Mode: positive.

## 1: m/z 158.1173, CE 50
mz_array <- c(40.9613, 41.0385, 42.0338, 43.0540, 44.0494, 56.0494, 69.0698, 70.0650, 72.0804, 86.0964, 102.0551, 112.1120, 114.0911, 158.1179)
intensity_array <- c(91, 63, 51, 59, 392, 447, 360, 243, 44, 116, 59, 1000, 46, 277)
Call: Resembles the [M+H]+ spectrum of Azepane-2-carboxylic acid (O=C(O)C1CCCCCN1, m/z 144.1019); the precursor differs by +CH2. 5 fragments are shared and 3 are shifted. Likely C8H15NO2, observed as [M+H]+. Likely change: one more CH2 (methylated form or homolog). The link is tentative. Eluted at 5.5 min.
Peaks:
  41.0385 C3H5+
  42.0338 C2H4N+
  44.0494 C2H6N+
  56.0494 C3H6N+
  69.0698 C5H9+ loss of C3H7NO2
  70.0650 C4H8N+ loss of C4H8O2
  112.1120 C7H14N+ loss of CH2O2
  158.1179 C8H16NO2+ precursor

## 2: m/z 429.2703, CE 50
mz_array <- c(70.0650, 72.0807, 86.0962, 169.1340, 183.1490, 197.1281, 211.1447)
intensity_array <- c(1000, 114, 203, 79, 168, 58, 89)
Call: Ion C20H37N4O6+, likely [M+H]+ of C20H36N4O6; structure open. Confidence 0.99. Eluted at 5.5 min.
Peaks:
  70.0650 C4H8N+
  72.0807 C4H10N+
  86.0962 C5H12N+
  169.1340 C9H17N2O+
  183.1490 C10H19N2O+
  197.1281 C10H17N2O2+
  211.1447 C11H19N2O2+
Possible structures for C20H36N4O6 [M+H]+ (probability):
  0.08 CCC(C)C(NC(=O)C1CCCN1C(=O)C(N)C(C)C)C(=O)NC(C(=O)O)C(C)O (in silico)
  0.04 CC(C)CC(NC(=O)C1CCCN1C(=O)C(N)C(C)C)C(=O)NC(C(=O)O)C(C)O (in silico)
  0.88 none of these

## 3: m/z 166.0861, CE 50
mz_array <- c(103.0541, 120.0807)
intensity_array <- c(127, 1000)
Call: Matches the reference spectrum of Phenylalanine. Formula C9H11NO2, ion [M+H]+, structure NC(Cc1ccccc1)C(=O)O. Eluted at 5.5 min.
Peaks:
  103.0541 C8H7+ loss of CH5NO2
  120.0807 C8H10N+ loss of CH2O2

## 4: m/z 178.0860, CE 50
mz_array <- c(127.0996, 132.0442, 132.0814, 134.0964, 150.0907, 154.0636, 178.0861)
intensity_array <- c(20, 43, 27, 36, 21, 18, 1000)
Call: Ion formula C10H12NO2+; adduct and structure open. May be an in-source fragment. Confidence 1.00. Eluted at 5.5 min.
Peaks:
  132.0442 C8H6NO+ loss of C2H6O
  132.0814 C9H10N+ loss of CH2O2
  134.0964 C9H12N+ loss of CO2
  150.0907 C9H12NO+ loss of CO
  178.0861 C10H12NO2+ precursor

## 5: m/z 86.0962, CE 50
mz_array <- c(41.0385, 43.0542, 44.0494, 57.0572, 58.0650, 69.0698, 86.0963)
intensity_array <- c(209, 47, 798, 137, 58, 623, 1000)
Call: Ion formula C5H12N+; adduct and structure open. Confidence 1.00. Eluted at 5.5 min.
Peaks:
  41.0385 C3H5+ loss of C2H7N
  43.0542 C3H7+ loss of C2H5N
  44.0494 C2H6N+ loss of C3H6
  58.0650 C3H8N+ loss of C2H4
  69.0698 C5H9+ loss of NH3
  86.0963 C5H12N+ precursor

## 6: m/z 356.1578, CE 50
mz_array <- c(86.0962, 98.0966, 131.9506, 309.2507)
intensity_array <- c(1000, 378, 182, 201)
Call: Ion C14H27KN3O5+, likely [M+K]+ of C14H27N3O5; structure open. Another ion of the same compound would help confirm this. Confidence 0.90. Eluted at 5.5 min.
Peaks:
  86.0962 C5H12N+
  98.0966 C6H12N+

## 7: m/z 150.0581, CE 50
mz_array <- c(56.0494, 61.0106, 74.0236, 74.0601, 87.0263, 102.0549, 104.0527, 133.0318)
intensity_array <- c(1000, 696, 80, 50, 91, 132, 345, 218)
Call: [M+H]+ of Methionine (C5H11NO2S); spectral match. CSCCC(N)C(=O)O. Eluted at 5.5 min.
Peaks:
  56.0494 C3H6N+ loss of C2H6O2S
  61.0106 C2H5S+ loss of C3H7NO2
  74.0236 C2H4NO2+ loss of C3H8S
  74.0601 C3H8NO+ loss of C2H4OS
  87.0263 C4H7S+ loss of CH5NO2
  102.0549 C4H8NO2+ loss of CH4S
  104.0527 C4H10NS+ loss of CH2O2
  133.0318 C5H9O2S+ loss of NH3

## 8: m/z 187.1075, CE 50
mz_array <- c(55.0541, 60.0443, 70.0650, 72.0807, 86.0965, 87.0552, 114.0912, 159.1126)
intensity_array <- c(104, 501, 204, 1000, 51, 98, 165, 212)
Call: Ion formula C8H15N2O3+; adduct and structure open. Likely class: Carboxylic acids and derivatives. Confidence 1.00. Eluted at 5.5 min.
Peaks:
  55.0541 C4H7+
  60.0443 C2H6NO+
  70.0650 C4H8N+
  72.0807 C4H10N+
  86.0965 C5H12N+
  87.0552 C3H7N2O+
  114.0912 C6H12NO+ loss of C2H3NO2
  159.1126 C7H15N2O2+ loss of CO

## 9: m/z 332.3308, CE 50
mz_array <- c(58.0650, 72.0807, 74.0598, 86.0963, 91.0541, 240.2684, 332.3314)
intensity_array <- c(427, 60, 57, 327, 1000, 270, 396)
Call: Ion formula C23H42N+; adduct and structure open. Confidence 1.00. Eluted at 5.5 min.
Peaks:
  58.0650 C3H8N+
  72.0807 C4H10N+
  86.0963 C5H12N+
  91.0541 C7H7+
  240.2684 C16H34N+ loss of C7H8
  332.3314 C23H42N+ precursor

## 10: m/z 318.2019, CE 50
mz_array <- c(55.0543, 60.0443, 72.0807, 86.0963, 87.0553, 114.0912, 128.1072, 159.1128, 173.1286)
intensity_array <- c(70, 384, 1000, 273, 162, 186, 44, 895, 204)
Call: Ion C14H28N3O5+, likely [M+H]+ of C14H27N3O5; structure open. Likely class: Carboxylic acids and derivatives. Confidence 1.00. Eluted at 5.5 min.
Peaks:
  55.0543 C4H7+
  60.0443 C2H6NO+
  72.0807 C4H10N+
  86.0963 C5H12N+
  87.0553 C3H7N2O+
  114.0912 C6H12NO+
  128.1072 C7H14NO+
  159.1128 C7H15N2O2+
  173.1286 C8H17N2O2+
Possible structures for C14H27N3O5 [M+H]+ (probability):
  0.12 Ser-Val-Leu, CC(C)CC(NC(=O)C(NC(=O)C(N)CO)C(C)C)C(=O)O
  0.06 Ser-Leu-Val, CC(C)CC(NC(=O)C(N)CO)C(=O)NC(C(=O)O)C(C)C
  0.04 Ser-Val-Ile, CCC(C)C(NC(=O)C(NC(=O)C(N)CO)C(C)C)C(=O)O
  0.78 none of these

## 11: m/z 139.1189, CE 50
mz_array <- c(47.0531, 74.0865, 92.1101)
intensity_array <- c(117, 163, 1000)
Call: Unknown. Eluted at 5.5 min.

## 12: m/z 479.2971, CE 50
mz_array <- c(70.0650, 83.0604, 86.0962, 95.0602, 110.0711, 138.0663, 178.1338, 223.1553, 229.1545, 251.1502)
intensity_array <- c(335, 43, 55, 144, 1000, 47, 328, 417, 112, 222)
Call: Ion formula C23H39N6O5+; adduct and structure open. Confidence 1.00. Eluted at 5.5 min.
Peaks:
  70.0650 C4H8N+
  83.0604 C4H7N2+
  86.0962 C5H12N+
  95.0602 C5H7N2+
  110.0711 C5H8N3+
  138.0663 C6H8N3O+
  178.1338 C10H16N3+
  223.1553 C11H19N4O+
  229.1545 C11H21N2O3+
  251.1502 C12H19N4O2+

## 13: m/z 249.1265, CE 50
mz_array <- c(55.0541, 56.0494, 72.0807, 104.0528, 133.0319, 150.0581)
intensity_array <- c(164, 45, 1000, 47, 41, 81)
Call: C10H20N2O3S, [M+H]+, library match (level 2). SMILES CSCCC(NC(=O)C(N)C(C)C)C(=O)O. Eluted at 5.5 min.
Peaks:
  55.0541 C4H7+
  56.0494 C3H6N+
  72.0807 C4H10N+ valine immonium
  104.0528 C4H10NS+
  133.0319 C5H9O2S+
  150.0581 C5H12NO2S+ loss of C5H9NO

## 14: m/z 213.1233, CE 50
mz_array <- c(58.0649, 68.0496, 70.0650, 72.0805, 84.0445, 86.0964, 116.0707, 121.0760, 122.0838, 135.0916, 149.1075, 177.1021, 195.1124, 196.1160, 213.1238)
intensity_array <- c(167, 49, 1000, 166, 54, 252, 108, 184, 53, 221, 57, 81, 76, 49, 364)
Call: Ion formula C10H17N2O3+; adduct and structure open. May be an in-source fragment. Confidence 1.00. Eluted at 5.5 min.
Peaks:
  58.0649 C3H8N+
  68.0496 C4H6N+
  70.0650 C4H8N+
  72.0805 C4H10N+
  84.0445 C4H6NO+
  86.0964 C5H12N+
  116.0707 C5H10NO2+ loss of C5H7NO
  121.0760 C7H9N2+ loss of C3H8O3
  135.0916 C8H11N2+ loss of C2H6O3
  149.1075 C9H13N2+ loss of CH2O2 + H2O
  177.1021 C10H13N2O+ loss of 2 H2O
  195.1124 C10H15N2O2+ loss of H2O
  213.1238 C10H17N2O3+ precursor

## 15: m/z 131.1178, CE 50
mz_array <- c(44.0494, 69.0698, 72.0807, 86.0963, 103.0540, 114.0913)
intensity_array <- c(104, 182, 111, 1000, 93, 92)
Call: No annotation. Eluted at 5.5 min.

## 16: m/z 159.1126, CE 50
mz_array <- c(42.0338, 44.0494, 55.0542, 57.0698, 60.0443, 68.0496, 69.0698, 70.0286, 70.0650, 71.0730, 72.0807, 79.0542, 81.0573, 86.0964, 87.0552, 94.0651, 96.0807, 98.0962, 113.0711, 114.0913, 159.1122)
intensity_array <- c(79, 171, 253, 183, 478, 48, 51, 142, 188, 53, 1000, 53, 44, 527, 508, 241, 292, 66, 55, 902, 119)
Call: Ion formula C7H15N2O2+; adduct and structure open. Confidence 1.00. Eluted at 5.5 min.
Peaks:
  42.0338 C2H4N+
  44.0494 C2H6N+
  55.0542 C4H7+
  57.0698 C4H9+
  60.0443 C2H6NO+ loss of C5H9NO
  68.0496 C4H6N+ loss of C3H9NO2
  69.0698 C5H9+ loss of C2H6N2O2
  70.0286 C3H4NO+ loss of C4H11NO
  70.0650 C4H8N+ loss of C3H7NO2
  72.0807 C4H10N+ loss of C3H5NO2
  79.0542 C6H7+ loss of CH8N2O2
  86.0964 C5H12N+ loss of C2H3NO2
  87.0552 C3H7N2O+ loss of C4H8O
  94.0651 C6H8N+ loss of CH7NO2
  96.0807 C6H10N+ loss of CH5NO2
  98.0962 C6H12N+ loss of CH3NO2
  113.0711 C5H9N2O+ loss of C2H6O
  114.0913 C6H12NO+ loss of CH3NO
  159.1122 C7H15N2O2+ precursor

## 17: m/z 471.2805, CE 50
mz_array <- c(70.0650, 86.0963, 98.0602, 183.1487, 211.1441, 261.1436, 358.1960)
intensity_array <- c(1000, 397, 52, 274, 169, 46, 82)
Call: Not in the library, but it fragments like diprotin A (CCC(C)C(N)C(=O)N1CCCC1C(=O)NC(C(=O)O)C(C)CC) offset by +129.0426 = +C5H7NO3. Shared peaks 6, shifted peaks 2. Likely C22H38N4O7, observed as [M+H]+. The link is tentative. Eluted at 5.5 min.
Peaks:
  70.0650 C4H8N+
  86.0963 C5H12N+
  98.0602 C5H8NO+
  183.1487 C10H19N2O+
  211.1441 C11H19N2O2+
  261.1436 C11H21N2O5+
  358.1960 C16H28N3O6+

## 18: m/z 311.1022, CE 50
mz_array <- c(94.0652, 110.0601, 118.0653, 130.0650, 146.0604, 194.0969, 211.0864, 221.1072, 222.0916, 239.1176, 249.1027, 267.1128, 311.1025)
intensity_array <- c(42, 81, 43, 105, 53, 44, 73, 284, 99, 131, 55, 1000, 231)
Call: Ion C17H15N2O4+, likely [M+H]+ of C17H14N2O4; structure open. Confidence 0.73. Eluted at 5.5 min.
Peaks:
  94.0652 C6H8N+
  110.0601 C6H8NO+
  118.0653 C8H8N+
  130.0650 C9H8N+
  146.0604 C9H8NO+
  194.0969 C14H12N+
  211.0864 C13H11N2O+
  221.1072 C15H13N2+ loss of C2H2O4
  222.0916 C15H12NO+ loss of C2H3NO3
  239.1176 C15H15N2O+ loss of C2O3
  249.1027 C16H13N2O+ loss of CH2O3
  267.1128 C16H15N2O2+ loss of CO2
  311.1025 C17H15N2O4+ precursor

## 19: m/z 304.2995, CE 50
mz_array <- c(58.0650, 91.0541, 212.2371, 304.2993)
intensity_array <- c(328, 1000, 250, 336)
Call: Ion formula C21H38N+; adduct and structure open. Confidence 1.00. Eluted at 5.6 min.
Peaks:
  58.0650 C3H8N+
  91.0541 C7H7+
  212.2371 C14H30N+ loss of C7H8
  304.2993 C21H38N+ precursor

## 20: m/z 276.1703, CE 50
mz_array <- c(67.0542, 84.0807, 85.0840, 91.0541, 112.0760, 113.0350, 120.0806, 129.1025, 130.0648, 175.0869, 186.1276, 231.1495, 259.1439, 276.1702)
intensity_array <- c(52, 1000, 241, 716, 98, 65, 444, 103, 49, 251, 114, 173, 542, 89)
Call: Ion C15H22N3O2+, likely [M+H]+ of C15H21N3O2; structure open. Confidence 0.96. Eluted at 5.5 min.
Peaks:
  67.0542 C5H7+
  84.0807 C5H10N+
  91.0541 C7H7+
  112.0760 C6H10NO+
  113.0350 C4H5N2O2+
  120.0806 C8H10N+
  129.1025 C6H13N2O+
  130.0648 C9H8N+
  175.0869 C10H11N2O+
  186.1276 C13H16N+ loss of C2H6N2O2
  231.1495 C14H19N2O+ loss of CH3NO
  259.1439 C15H19N2O2+ loss of NH3
  276.1702 C15H22N3O2+ precursor
Possible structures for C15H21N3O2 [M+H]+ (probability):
  0.17 3-(4-aminobutyl)-6-benzylpiperazine-2,5-dione, NCCCCC1NC(=O)C(Cc2ccccc2)NC1=O
  0.05 CC(C)(N)CC1NC(=O)C(Cc2ccccc2)NC1=O (in silico)
  0.78 none of these

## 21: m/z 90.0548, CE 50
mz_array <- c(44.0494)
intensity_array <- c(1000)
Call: Ion formula C3H8NO2+; adduct and structure open. May be an in-source fragment. Confidence 1.00. Eluted at 5.5 min.
Peaks:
  44.0494 C2H6N+ loss of CH2O2

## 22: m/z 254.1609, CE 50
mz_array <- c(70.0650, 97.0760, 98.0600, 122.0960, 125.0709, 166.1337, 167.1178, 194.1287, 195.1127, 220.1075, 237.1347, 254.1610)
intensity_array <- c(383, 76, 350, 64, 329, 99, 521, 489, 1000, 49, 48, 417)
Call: Ion formula C11H20N5O2+; adduct and structure open. Likely class: Carboxylic acids and derivatives. Confidence 1.00. Eluted at 5.5 min.
Peaks:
  70.0650 C4H8N+
  97.0760 C5H9N2+
  98.0600 C5H8NO+
  122.0960 C8H12N+
  125.0709 C6H9N2O+
  166.1337 C9H16N3+ loss of C2H4N2O2
  167.1178 C9H15N2O+ loss of C2H5N3O
  194.1287 C10H16N3O+ loss of CH4N2O
  195.1127 C10H15N2O2+ loss of CH5N3
  237.1347 C11H17N4O2+ loss of NH3
  254.1610 C11H20N5O2+ precursor

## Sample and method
Source: Escherichia coli
Mass spectrometer: Thermo Orbitrap Exploris 240
Strain: clinical isolate
Time: 4 h
Dose: 4x MIC
Material: culture supernatant
Dataset: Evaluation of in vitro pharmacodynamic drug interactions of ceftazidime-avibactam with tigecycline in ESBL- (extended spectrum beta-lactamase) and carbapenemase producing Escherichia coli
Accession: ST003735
